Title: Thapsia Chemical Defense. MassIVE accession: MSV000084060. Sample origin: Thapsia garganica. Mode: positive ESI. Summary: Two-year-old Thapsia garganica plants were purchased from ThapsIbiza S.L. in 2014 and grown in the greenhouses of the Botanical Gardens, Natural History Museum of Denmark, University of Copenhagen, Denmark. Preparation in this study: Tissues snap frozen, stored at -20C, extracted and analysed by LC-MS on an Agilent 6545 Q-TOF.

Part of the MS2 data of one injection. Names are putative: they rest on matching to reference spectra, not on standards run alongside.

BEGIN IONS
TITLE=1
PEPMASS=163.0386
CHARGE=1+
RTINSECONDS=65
43.0168 90 C2H3O+
55.9345 69
56.9645 136
62.0146 92
62.9811 56
63.0221 888 C5H3+
77.0370 41
89.0380 999 C7H5+
107.0473 71
END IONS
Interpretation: C9H7O3+; most likely C9H6O3 as [M+H]+. No structure assigned.

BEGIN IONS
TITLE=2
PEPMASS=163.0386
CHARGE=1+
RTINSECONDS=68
45.9782 61
51.0227 194 C4H3+
62.0131 101
62.9796 66
63.0228 999 C5H3+
63.0535 74
77.0383 486 C6H5+
89.0381 611 C7H5+
89.0857 40
131.8989 187
END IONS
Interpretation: C9H7O3+; most likely C9H6O3 as [M+H]+. No structure assigned.

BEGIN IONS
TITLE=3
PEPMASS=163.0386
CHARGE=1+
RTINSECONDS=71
51.0218 365 C4H3+
62.9806 43
63.0218 332 C5H3+
68.9649 206
69.0309 87
77.0388 320 C6H5+
89.0383 999 C7H5+
89.0756 52
END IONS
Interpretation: Ion formula C9H7O3+; adduct and structure open.

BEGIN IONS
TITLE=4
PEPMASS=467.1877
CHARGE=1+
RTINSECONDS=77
186.2211 16
288.0728 14
305.1365 22
378.1645 179
379.1737 39
405.1884 196 C20H30NaO7+
421.1836 251 C20H30NaO8+
422.1821 15
449.1758 119 C21H30NaO9+
467.1899 999 C21H32NaO10+ precursor
END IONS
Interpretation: C21H32NaO10+; most likely C21H32O10 as [M+Na]+. No structure assigned.

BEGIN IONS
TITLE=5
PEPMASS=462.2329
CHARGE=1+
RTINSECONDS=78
157.1013 225 C12H13+
159.1160 141 C12H15+
201.1272 280 C14H17O+
219.1367 323 C14H19O2+
237.1483 772 C14H21O3+
247.1323 999 C15H19O3+
283.1540 266 C15H23O5+
427.1950 170 C21H31O9+
445.2053 168 C21H33O10+
462.2323 387 C21H36NO10+ precursor
END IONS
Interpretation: C21H36NO10+; most likely C21H32O10 as [M+NH4]+. No structure assigned. Likely class: Prenol lipids.

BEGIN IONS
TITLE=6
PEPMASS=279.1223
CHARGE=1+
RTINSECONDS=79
109.0645 89 C7H9O+
161.0960 433 C11H13O+
187.0748 136 C12H11O2+
197.0952 126 C14H13O+
217.1210 256 C14H17O2+
235.0956 519 C13H15O4+
235.1327 999 C14H19O3+
236.1366 99
261.1118 111 C15H17O4+
279.1223 389 C15H19O5+ precursor
END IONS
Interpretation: C15H19O5+; most likely C15H18O5 as [M+H]+. No structure assigned.

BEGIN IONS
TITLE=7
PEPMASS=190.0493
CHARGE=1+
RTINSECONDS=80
44.9908 67
65.0388 203 C5H5+
89.0380 999 C7H5+
89.1186 50
90.0406 64
116.0490 538 C8H6N+
144.0446 271 C9H6NO+
END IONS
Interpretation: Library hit: Kynurenic acid; C10H7NO3; [M+H]+; O=C(O)c1cc(=O)c2ccccc2[nH]1. (Quinolines and derivatives)

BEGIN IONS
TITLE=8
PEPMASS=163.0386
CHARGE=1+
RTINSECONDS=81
51.0223 643 C4H3+
51.0501 49
63.0224 936 C5H3+
77.0374 275 C6H5+
77.0911 47
89.0373 999 C7H5+
89.0877 65
END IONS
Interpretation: Ion formula C9H7O3+; adduct and structure open.

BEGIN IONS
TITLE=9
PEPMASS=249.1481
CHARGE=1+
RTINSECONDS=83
43.0172 353 C2H3O+
85.0278 298 C4H5O2+
105.0694 316 C8H9+
145.1002 470 C11H13+
157.1008 999 C12H13+
173.0955 708 C12H13O+
185.1311 337 C14H17+
191.1067 250 C12H15O2+
203.1410 718 C14H19O+
231.1374 816 C15H19O2+
END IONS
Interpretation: C15H21O3+; most likely C15H20O3 as [M+H]+. No structure assigned.
Structure candidates for C15H20O3 [M+H]+, most likely first: 16% parthenolide, C=C1C(=O)OC2C1CCC(C)=CCCC1(C)OC21 | 9% C=C1C(=O)OC2CC(C)C(CCC(C)=O)=CCC12 | 6% C=C1C(=O)OC2CC3(C)C(CCC(C)=O)C3CC12 | 69% something else

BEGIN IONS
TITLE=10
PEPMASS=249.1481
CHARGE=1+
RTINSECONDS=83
105.0688 244 C8H9+
127.0365 223
129.0703 197 C10H9+
130.0778 203 C10H10+•
133.1009 266 C10H13+
142.0775 432 C11H10+•
145.1010 875 C11H13+
157.0997 999 C12H13+
159.1159 313 C12H15+
173.0951 747 C12H13O+
END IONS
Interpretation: Ion formula C15H21O3+; adduct and structure open.

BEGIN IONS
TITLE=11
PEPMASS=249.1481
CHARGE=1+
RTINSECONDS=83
79.0546 605 C6H7+
91.0529 620 C7H7+
105.0686 999 C8H9+
115.0535 488 C9H7+
117.0682 614
128.0613 380 C10H8+•
129.0693 666 C10H9+
131.0848 611 C10H11+
142.0781 692 C11H10+•
157.1007 403 C12H13+
END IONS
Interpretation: C15H21O3+; most likely C15H20O3 as [M+H]+. No structure assigned.

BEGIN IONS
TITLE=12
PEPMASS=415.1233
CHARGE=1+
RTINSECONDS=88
43.0173 999 C2H3O+
81.0331 181 C5H5O+
84.0456 120
85.0276 388 C4H5O2+
87.0077 434 C3H3O3+
97.0124 119 CH5O5+
107.0471 125
112.9909 125
149.0595 306 C9H9O2+
167.0695 577 C9H11O3+
END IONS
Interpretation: C18H23O11+; most likely C18H22O11 as [M+H]+. No structure assigned.
